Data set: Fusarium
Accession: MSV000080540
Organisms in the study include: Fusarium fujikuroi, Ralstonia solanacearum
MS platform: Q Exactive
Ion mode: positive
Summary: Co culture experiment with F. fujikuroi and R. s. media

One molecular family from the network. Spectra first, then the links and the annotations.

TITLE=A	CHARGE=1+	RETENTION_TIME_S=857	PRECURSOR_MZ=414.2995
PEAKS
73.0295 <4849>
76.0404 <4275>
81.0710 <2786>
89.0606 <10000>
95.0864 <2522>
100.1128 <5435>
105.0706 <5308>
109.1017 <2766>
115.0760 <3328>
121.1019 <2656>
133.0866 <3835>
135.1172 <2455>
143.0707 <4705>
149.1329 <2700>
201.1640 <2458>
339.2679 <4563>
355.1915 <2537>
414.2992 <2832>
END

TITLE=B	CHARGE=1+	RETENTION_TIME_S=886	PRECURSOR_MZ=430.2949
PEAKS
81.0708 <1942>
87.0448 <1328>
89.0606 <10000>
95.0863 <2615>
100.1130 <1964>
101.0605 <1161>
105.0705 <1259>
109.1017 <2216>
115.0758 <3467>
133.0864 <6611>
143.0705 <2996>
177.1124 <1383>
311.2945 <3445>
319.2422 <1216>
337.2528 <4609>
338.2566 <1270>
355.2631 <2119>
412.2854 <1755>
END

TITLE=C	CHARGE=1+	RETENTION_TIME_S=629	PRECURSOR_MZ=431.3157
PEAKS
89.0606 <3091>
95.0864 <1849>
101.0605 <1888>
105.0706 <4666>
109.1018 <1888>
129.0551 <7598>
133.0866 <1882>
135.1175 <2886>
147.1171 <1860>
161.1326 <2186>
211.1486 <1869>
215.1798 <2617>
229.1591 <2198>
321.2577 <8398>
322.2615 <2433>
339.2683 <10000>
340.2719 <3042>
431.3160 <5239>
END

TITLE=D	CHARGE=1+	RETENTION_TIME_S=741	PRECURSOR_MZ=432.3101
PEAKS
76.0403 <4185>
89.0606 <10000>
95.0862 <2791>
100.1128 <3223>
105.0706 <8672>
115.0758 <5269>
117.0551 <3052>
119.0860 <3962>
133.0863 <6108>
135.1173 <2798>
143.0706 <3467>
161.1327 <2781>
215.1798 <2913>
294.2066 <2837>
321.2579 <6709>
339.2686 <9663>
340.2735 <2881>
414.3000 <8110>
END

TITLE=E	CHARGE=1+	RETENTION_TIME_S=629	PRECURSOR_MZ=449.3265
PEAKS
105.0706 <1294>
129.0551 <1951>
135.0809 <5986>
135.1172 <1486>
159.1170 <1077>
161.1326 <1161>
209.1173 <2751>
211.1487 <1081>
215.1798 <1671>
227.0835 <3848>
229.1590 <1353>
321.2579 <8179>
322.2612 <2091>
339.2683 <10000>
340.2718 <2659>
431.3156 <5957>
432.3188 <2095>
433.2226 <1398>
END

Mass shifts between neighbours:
D vs C: delta m/z 0.9944, +N -CH
D vs A: delta m/z 18.0106, +H2O
D vs B: delta m/z 2.0152, +H2
E vs C: delta m/z 18.0107, +H2O

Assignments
D: glycodeoxycholic acid, CC(CCC(=O)NCC(=O)O)C1CCC2C3CCC4CC(O)CCC4(C)C3CC(O)C12C or a close isomer (C26H43NO5, [M+H-H2O]+). Likely class: Steroids and steroid derivatives.
C: The ion is C27H43O4+. Likely class: Steroids and steroid derivatives.
A: The ion is C26H40NO3+. Estimated probability 1.00.
B: The ion is C26H40NO4+. Likely class: Steroids and steroid derivatives. Estimated probability 0.97.
E: Best ion formula, uncertain: C27H45O5+. Likely class: Steroids and steroid derivatives.
